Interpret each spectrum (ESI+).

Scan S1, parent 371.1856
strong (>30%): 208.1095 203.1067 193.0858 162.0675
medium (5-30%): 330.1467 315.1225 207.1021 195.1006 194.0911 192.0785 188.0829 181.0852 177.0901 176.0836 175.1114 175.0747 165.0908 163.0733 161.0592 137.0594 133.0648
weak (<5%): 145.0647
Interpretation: The ion is C22H27O5+. Observed at 6.4 min.
Peaks:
  315.1225 C18H19O5+ loss of C4H8
  208.1095 C12H16O3+•
  207.1021 C12H15O3+
  203.1067 C13H15O2+
  195.1006 C11H15O3+
  193.0858 C11H13O3+
  188.0829 C12H12O2+•
  181.0852 C10H13O3+
  177.0901 C11H13O2+
  175.1114 C12H15O+
  175.0747 C11H11O2+
  165.0908 C10H13O2+
  162.0675 C10H10O2+•
  161.0592 C10H9O2+
  145.0647 C10H9O+
  133.0648 C9H9O+

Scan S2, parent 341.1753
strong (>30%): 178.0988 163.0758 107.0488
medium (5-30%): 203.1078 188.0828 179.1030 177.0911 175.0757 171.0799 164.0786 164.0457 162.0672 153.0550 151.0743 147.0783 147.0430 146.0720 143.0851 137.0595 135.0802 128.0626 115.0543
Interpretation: The ion is C21H25O4+. Observed at 6.5 min.
Possible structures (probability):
  30% Virolin, CC=Cc1ccc(OC(C)C(O)c2ccc(OC)c(OC)c2)c(OC)c1 as [M+H-H2O]+
  5% C=CCc1cc(OC)c2c(c1)C(C)C(c1ccc(OC)c(OC)c1)O2 as [M+H]+
  4% C=CCc1cc(OC)cc2c1OC(c1ccc(OC)c(OC)c1)C2C as [M+H]+
  61% none of these
Peaks:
  188.0828 C12H12O2+•
  178.0988 C11H14O2+•
  177.0911 C11H13O2+
  175.0757 C11H11O2+
  171.0799 C12H11O+
  163.0758 C10H11O2+
  162.0672 C10H10O2+•
  153.0550 C8H9O3+
  151.0743 C9H11O2+
  147.0430 C9H7O2+
  146.0720 C10H10O+•
  143.0851 C11H11+
  135.0802 C9H11O+
  128.0626 C10H8+•
  115.0543 C9H7+
  107.0488 C7H7O+

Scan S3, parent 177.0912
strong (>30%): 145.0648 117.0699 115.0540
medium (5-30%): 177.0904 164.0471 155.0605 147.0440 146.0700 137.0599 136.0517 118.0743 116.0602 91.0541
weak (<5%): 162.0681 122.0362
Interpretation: The ion is C11H13O2+. Observed at 6.5 min.
Peaks:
  177.0904 C11H13O2+ precursor
  147.0440 C9H7O2+ loss of C2H6
  145.0648 C10H9O+ loss of CH4O
  117.0699 C9H9+ loss of C2H4O2
  115.0540 C9H7+ loss of C2H6O2
  91.0541 C7H7+ loss of C4H6O2

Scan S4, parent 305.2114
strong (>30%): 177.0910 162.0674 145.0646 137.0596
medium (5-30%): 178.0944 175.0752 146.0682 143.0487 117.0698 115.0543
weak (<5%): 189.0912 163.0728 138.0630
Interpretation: The ion is C19H29O3+. Likely class: Phenols. Observed at 6.6 min.
Peaks:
  177.0910 C11H13O2+
  175.0752 C11H11O2+
  162.0674 C10H10O2+•
  145.0646 C10H9O+
  143.0487 C10H7O+
  117.0698 C9H9+
  115.0543 C9H7+

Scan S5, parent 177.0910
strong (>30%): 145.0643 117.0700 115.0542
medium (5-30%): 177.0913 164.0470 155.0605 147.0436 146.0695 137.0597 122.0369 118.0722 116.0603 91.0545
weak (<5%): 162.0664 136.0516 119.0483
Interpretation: The ion is C11H13O2+. May be an in-source fragment of S4. Observed at 6.6 min.
Peaks:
  177.0913 C11H13O2+ precursor
  147.0436 C9H7O2+ loss of C2H6
  145.0643 C10H9O+ loss of CH4O
  119.0483 C8H7O+ loss of C3H6O
  117.0700 C9H9+ loss of C2H4O2
  115.0542 C9H7+ loss of C2H6O2
  91.0545 C7H7+ loss of C4H6O2

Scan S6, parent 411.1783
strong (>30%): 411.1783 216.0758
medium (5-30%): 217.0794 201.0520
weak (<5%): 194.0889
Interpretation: C22H28NaO6+; most likely C22H28O6 as [M+Na]+. No structure assigned. Observed at 6.6 min.
Possible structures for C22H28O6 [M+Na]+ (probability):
  30% C=CCc1cc(OC)c(OC(C)C(O)c2ccc(OC)c(OC)c2)c(OC)c1
  19% C=CCc1cc(OC)c(OC(C)C(OC)c2ccc(O)c(OC)c2)c(OC)c1
  51% none of these
Peaks:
  411.1783 C22H28NaO6+ precursor
  216.0758 C11H13NaO3+•
  201.0520 C10H10NaO3+

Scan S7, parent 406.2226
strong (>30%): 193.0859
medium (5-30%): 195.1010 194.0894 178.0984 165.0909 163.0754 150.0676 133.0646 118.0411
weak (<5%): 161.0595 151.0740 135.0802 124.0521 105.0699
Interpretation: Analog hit: 4-[2-(2,6-dimethoxy-4-prop-2-enylphenoxy)-1-hydroxypropyl]-2-methoxyphenol | C=CCc1cc(OC)c(OC(C)C(O)c2ccc(O)c(OC)c2)c(OC)c1 | [M+NH4]+ | delta +14.0157 | +CH2. That gives C22H28O6 ([M+NH4]+). Reads as one more CH2 (methylated form or homolog). Treat the relationship as a lead only. Observed at 6.6 min.
Peaks:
  195.1010 C11H15O3+
  193.0859 C11H13O3+
  165.0909 C10H13O2+
  163.0754 C10H11O2+
  161.0595 C10H9O2+
  135.0802 C9H11O+
  133.0646 C9H9O+
  105.0699 C8H9+

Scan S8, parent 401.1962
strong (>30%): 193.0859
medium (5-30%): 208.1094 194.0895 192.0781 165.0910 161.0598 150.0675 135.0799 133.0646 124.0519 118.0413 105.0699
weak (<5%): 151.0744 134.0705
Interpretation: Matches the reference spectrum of 2-(4-Allyl-2,6-dimethoxyphenoxy)-1-(3,4,5-trimethoxyphenyl)-1-propanol. Formula C23H30O7, ion [M+H-H2O]+, structure C=CCc1cc(OC)c(OC(C)C(O)c2cc(OC)c(OC)c(OC)c2)c(OC)c1. Stereochemistry is not determined. Observed at 6.6 min.
Peaks:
  208.1094 C12H16O3+•
  193.0859 C11H13O3+
  165.0910 C10H13O2+
  161.0598 C10H9O2+
  151.0744 C9H11O2+
  150.0675 C9H10O2+•
  135.0799 C9H11O+
  133.0646 C9H9O+
  118.0413 C8H6O+•
  105.0699 C8H9+

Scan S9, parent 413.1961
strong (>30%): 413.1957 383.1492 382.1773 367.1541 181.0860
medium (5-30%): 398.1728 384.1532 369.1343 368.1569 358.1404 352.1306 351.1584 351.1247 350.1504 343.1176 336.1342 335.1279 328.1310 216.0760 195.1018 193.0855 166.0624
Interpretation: The ion is C24H29O6+. Observed at 6.7 min.
Peaks:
  413.1957 C24H29O6+ precursor
  398.1728 C23H26O6+•
  383.1492 C22H23O6+ loss of C2H6
  382.1773 C23H26O5+•
  369.1343 C21H21O6+ loss of C3H8
  367.1541 C22H23O5+ loss of C2H6O
  358.1404 C20H22O6+•
  352.1306 C21H20O5+•
  351.1584 C22H23O4+ loss of C2H6O2
  343.1176 C19H19O6+ loss of C5H10
  336.1342 C21H20O4+•
  335.1279 C21H19O4+ loss of C3H10O2
  328.1310 C19H20O5+•
  195.1018 C11H15O3+
  193.0855 C11H13O3+
  181.0860 C10H13O3+
  166.0624 C9H10O3+•

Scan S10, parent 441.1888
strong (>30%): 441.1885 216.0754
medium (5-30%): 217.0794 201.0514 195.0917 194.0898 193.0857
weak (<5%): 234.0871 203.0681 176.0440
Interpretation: Level 2: 2-(4-Allyl-2,6-dimethoxyphenoxy)-1-(3,4,5-trimethoxyphenyl)-1-propanol | C23H30O7 | [M+Na]+ | C=CCc1cc(OC)c(OC(C)C(O)c2cc(OC)c(OC)c(OC)c2)c(OC)c1 Stereochemistry is not determined. (Lignans, neolignans and related compounds). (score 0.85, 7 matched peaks). Observed at 6.7 min.
Peaks:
  441.1885 C23H30NaO7+ precursor
  216.0754 C11H13NaO3+•
  203.0681 C10H12NaO3+
  201.0514 C10H10NaO3+

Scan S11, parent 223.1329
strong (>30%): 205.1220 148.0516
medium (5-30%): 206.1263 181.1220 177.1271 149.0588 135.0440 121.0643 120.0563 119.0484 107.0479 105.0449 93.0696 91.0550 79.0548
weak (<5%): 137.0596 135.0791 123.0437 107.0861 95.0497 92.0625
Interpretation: C13H19O3+; most likely C13H18O3 as [M+H]+. No structure assigned. Observed at 6.7 min.
Possible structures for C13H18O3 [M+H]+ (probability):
  8% 1-(2,6-dihydroxy-4-pentylphenyl)ethanone, CCCCCc1cc(O)c(C(C)=O)c(O)c1
  4% 2-hydroxy-3-methyl-5-(3-methylbutyl)benzoic acid, Cc1cc(CCC(C)C)cc(C(=O)O)c1O
  3% 1-(2,4-dihydroxy-3-pentylphenyl)ethanone, CCCCCc1c(O)ccc(C(C)=O)c1O
  85% none of these
Peaks:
  205.1220 C13H17O2+ loss of H2O
  181.1220 C11H17O2+ loss of C2H2O
  177.1271 C12H17O+ loss of CH2O2
  149.0588 C9H9O2+ loss of C4H10O
  148.0516 C9H8O2+•
  135.0440 C8H7O2+ loss of C5H12O
  121.0643 C8H9O+
  120.0563 C8H8O+•
  119.0484 C8H7O+
  95.0497 C6H7O+
  93.0696 C7H9+
  91.0550 C7H7+
  79.0548 C6H7+

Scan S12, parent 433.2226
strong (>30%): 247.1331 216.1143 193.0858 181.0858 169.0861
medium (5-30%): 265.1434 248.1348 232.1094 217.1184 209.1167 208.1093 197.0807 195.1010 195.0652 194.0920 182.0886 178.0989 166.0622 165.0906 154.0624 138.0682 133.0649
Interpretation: Putatively 3,4-dimethyl-2,5-bis(3,4,5-trimethoxyphenyl)oxolane (C24H32O7, [M+H]+): COc1cc(C2OC(c3cc(OC)c(OC)c(OC)c3)C(C)C2C)cc(OC)c1OC. Observed at 6.7 min.
Peaks:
  265.1434 C15H21O4+
  247.1331 C15H19O3+
  232.1094 C14H16O3+•
  216.1143 C14H16O2+•
  209.1167 C12H17O3+
  197.0807 C10H13O4+
  195.1010 C11H15O3+
  195.0652 C10H11O4+
  193.0858 C11H13O3+
  181.0858 C10H13O3+
  169.0861 C9H13O3+
  166.0622 C9H10O3+•
  154.0624 C8H10O3+•

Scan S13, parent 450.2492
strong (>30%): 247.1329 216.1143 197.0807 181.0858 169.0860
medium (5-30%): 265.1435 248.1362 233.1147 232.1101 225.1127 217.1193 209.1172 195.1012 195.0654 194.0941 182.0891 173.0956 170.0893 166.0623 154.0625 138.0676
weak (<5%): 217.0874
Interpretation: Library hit: 3,4-dimethyl-2,5-bis(3,4,5-trimethoxyphenyl)oxolane; C24H32O7; [M+NH4]+; COc1cc(C2OC(c3cc(OC)c(OC)c(OC)c3)C(C)C2C)cc(OC)c1OC. Class: Lignans, neolignans and related compounds / Furanoid lignans. Observed at 6.8 min.
Peaks:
  265.1435 C15H21O4+
  247.1329 C15H19O3+
  232.1101 C14H16O3+•
  225.1127 C12H17O4+
  216.1143 C14H16O2+•
  209.1172 C12H17O3+
  197.0807 C10H13O4+
  195.1012 C11H15O3+
  195.0654 C10H11O4+
  181.0858 C10H13O3+
  173.0956 C12H13O+
  169.0860 C9H13O3+
  154.0625 C8H10O3+•
  138.0676 C8H10O2+•

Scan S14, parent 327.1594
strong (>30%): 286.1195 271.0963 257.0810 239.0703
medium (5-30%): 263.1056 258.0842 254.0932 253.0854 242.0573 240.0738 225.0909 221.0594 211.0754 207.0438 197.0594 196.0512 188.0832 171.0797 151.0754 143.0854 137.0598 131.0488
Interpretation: The ion is C20H23O4+. Observed at 6.9 min.
Peaks:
  286.1195 C17H18O4+•
  271.0963 C16H15O4+ loss of C4H8
  263.1056 C18H15O2+ loss of C2H8O2
  257.0810 C15H13O4+ loss of C5H10
  254.0932 C16H14O3+•
  253.0854 C16H13O3+ loss of C4H10O
  242.0573 C14H10O4+•
  239.0703 C15H11O3+ loss of C5H12O
  225.0909 C15H13O2+
  211.0754 C14H11O2+
  197.0594 C13H9O2+
  188.0832 C12H12O2+•
  171.0797 C12H11O+
  151.0754 C9H11O2+
  143.0854 C11H11+
  131.0488 C9H7O+

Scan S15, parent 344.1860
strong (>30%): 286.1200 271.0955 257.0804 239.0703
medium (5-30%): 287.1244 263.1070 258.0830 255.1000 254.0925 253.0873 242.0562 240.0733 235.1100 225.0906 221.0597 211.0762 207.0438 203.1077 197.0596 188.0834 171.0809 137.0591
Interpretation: C20H26NO4+; most likely C20H22O4 as [M+NH4]+. No structure assigned. Observed at 6.9 min.
Possible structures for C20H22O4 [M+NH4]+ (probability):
  49% Dehydrodieugenol, C=CCc1cc(OC)c(O)c(-c2cc(CC=C)cc(OC)c2O)c1
  5% C=CCc1cc(OC)c(O)cc1-c1cc(O)c(OC)cc1CC=C
  5% C=CCc1cc(OC)c(O)c(-c2cc(CC=C)c(O)c(OC)c2)c1
  3% C=CCc1cc(O)c(O)c(-c2cc(CC=C)cc(OC)c2OC)c1
  3% C=CCc1cc(-c2cc(CC=C)c(O)c(OC)c2)cc(OC)c1O
  35% none of these
Peaks:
  286.1200 C17H18O4+•
  271.0955 C16H15O4+ loss of C4H11N
  263.1070 C18H15O2+ loss of C2H11NO2
  257.0804 C15H13O4+ loss of C5H13N
  254.0925 C16H14O3+•
  225.0906 C15H13O2+
  211.0762 C14H11O2+
  197.0596 C13H9O2+
  171.0809 C12H11O+

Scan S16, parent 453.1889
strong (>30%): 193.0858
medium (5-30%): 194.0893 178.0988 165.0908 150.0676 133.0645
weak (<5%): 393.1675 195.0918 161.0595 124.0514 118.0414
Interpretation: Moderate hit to 2-(4-Allyl-2,6-dimethoxyphenoxy)-1-(3,4-dimethoxyphenyl)propyl acetate, C=CCc1cc(OC)c(OC(C)C(OC(C)=O)c2ccc(OC)c(OC)c2)c(OC)c1; C24H30O7 as [M+Na]+. The formula is firmer than the structure. Class: Benzenoids / Benzene and substituted derivatives. Observed at 6.9 min.
Peaks:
  393.1675 C22H26NaO5+ loss of C2H4O2
  193.0858 C11H13O3+
  165.0908 C10H13O2+
  161.0595 C10H9O2+
  133.0645 C9H9O+

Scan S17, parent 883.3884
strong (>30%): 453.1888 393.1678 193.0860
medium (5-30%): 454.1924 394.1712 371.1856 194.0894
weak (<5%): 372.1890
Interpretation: The ion is C48H60NaO14+. Observed at 6.9 min.
Possible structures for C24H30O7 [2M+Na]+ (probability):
  30% C=CCc1cc(OC)c(OC(C)C(OC(C)=O)c2ccc(OC)c(OC)c2)c(OC)c1
  16% C=CCc1ccc(OC)c(OC(C)C(OC(C)=O)c2ccc(OC)c(OC)c2)c1OC
  6% Piperkadsin b, C=CCC1(C(C)C(OC(C)=O)c2ccc(OC)c(OC)c2)C=C(OC)C(OC)=CC1=O
  48% none of these
Peaks:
  393.1678 C22H26NaO5+
  371.1856 C22H27O5+
  193.0860 C11H13O3+

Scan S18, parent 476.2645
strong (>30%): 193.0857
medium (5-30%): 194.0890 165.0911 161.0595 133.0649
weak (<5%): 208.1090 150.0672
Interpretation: C26H38NO7+; most likely C26H34O7 as [M+NH4]+. No structure assigned. Observed at 7.0 min.
Possible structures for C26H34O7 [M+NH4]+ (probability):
  22% C=CCc1cc(OC)c(OC(C)C(OC(=O)CCC)c2ccc(OC)c(OC)c2)c(OC)c1 (in silico)
  78% none of these
Peaks:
  193.0857 C11H13O3+
  165.0911 C10H13O2+
  161.0595 C10H9O2+
  133.0649 C9H9O+

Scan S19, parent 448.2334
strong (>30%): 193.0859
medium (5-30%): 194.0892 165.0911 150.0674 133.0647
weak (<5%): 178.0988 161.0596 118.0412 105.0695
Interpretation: [M+NH4]+ of 2-(4-Allyl-2,6-dimethoxyphenoxy)-1-(3,4-dimethoxyphenyl)propyl acetate (C24H30O7); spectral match. C=CCc1cc(OC)c(OC(C)C(OC(C)=O)c2ccc(OC)c(OC)c2)c(OC)c1. Observed at 7.0 min.
Peaks:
  193.0859 C11H13O3+
  165.0911 C10H13O2+
  161.0596 C10H9O2+
  133.0647 C9H9O+
  105.0695 C8H9+

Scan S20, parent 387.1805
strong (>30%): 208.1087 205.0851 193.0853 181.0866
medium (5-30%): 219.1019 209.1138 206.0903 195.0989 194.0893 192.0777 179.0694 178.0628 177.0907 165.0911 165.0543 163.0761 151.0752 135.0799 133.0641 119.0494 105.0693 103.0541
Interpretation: The ion is C22H27O6+. Observed at 7.0 min.
Peaks:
  219.1019 C13H15O3+
  208.1087 C12H16O3+•
  205.0851 C12H13O3+
  193.0853 C11H13O3+
  192.0777 C11H12O3+•
  181.0866 C10H13O3+
  179.0694 C10H11O3+
  177.0907 C11H13O2+
  165.0911 C10H13O2+
  165.0543 C9H9O3+
  163.0761 C10H11O2+
  151.0752 C9H11O2+
  135.0799 C9H11O+
  133.0641 C9H9O+
  119.0494 C8H7O+
  105.0693 C8H9+
  103.0541 C8H7+

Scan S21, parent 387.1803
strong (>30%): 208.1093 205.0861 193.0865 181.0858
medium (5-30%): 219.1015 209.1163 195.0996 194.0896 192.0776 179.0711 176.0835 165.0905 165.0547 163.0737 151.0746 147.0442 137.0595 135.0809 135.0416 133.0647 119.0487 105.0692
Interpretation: The ion is C22H27O6+. Observed at 7.0 min.
Peaks:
  219.1015 C13H15O3+
  209.1163 C12H17O3+
  208.1093 C12H16O3+•
  205.0861 C12H13O3+
  193.0865 C11H13O3+
  192.0776 C11H12O3+•
  181.0858 C10H13O3+
  179.0711 C10H11O3+
  165.0905 C10H13O2+
  165.0547 C9H9O3+
  151.0746 C9H11O2+
  147.0442 C9H7O2+
  135.0809 C9H11O+
  133.0647 C9H9O+
  119.0487 C8H7O+
  105.0692 C8H9+

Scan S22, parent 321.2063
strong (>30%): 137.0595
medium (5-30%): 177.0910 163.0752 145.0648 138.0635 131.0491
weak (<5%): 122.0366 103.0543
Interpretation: The ion is C19H29O4+. Observed at 7.1 min.
Peaks:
  177.0910 C11H13O2+
  163.0752 C10H11O2+
  145.0648 C10H9O+
  131.0491 C9H7O+
  103.0543 C8H7+

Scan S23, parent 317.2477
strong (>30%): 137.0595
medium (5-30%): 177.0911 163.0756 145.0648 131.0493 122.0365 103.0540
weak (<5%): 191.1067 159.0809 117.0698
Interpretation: The ion is C21H33O2+. Observed at 7.1 min.
Possible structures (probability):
  6% CCCCCCCCCC=CC(O)CCc1ccc(O)c(OC)c1 as [M+H-H2O]+ (in silico)
  5% 1-(4-hydroxy-3-methoxyphenyl)tetradecane-3,5-diol, CCCCCCCCCC(O)CC(O)CCc1ccc(O)c(OC)c1 as [M+H-2H2O]+
  89% none of these
Peaks:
  191.1067 C12H15O2+
  177.0911 C11H13O2+
  163.0756 C10H11O2+
  145.0648 C10H9O+
  131.0493 C9H7O+
  103.0540 C8H7+

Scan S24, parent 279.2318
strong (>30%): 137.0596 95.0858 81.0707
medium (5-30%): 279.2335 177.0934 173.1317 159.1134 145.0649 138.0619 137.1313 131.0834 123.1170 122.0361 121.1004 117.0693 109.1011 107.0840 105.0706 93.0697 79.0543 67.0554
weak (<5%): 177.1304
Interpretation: The ion is C18H31O2+. Observed at 7.1 min.
Peaks:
  279.2335 C18H31O2+ precursor
  123.1170 C9H15+
  121.1004 C9H13+
  117.0693 C9H9+
  109.1011 C8H13+
  105.0706 C8H9+
  95.0858 C7H11+
  93.0697 C7H9+
  81.0707 C6H9+
  79.0543 C6H7+

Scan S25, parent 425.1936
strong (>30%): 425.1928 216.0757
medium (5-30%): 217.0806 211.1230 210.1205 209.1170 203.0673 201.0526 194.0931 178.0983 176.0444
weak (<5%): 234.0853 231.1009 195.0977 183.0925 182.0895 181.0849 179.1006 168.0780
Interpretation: C23H30NaO6+; most likely C23H30O6 as [M+Na]+. No structure assigned. Likely class: Benzene and substituted derivatives. Observed at 7.2 min.
Possible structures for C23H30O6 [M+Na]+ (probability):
  48% C=CCc1cc(OC)c(OC(C)Cc2cc(OC)c(OC)c(OC)c2)c(OC)c1
  9% C=CCc1cc(OC)c(OC(C)C(OCC)c2ccc(O)c(OC)c2)c(OC)c1
  43% none of these
Peaks:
  425.1928 C23H30NaO6+ precursor
  216.0757 C11H13NaO3+•
  209.1170 C12H17O3+
  203.0673 C10H12NaO3+
  201.0526 C10H10NaO3+
  181.0849 C10H13O3+

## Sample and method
Source given for the study: food metagenome
Acquired on: maXis
Method: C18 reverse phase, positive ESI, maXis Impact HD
Extract: ethanol-water
Material: food
Data set: GFOP - Food - Plate1-26;28
Keywords: Food, Global FoodOmics, GFOP, Beverage
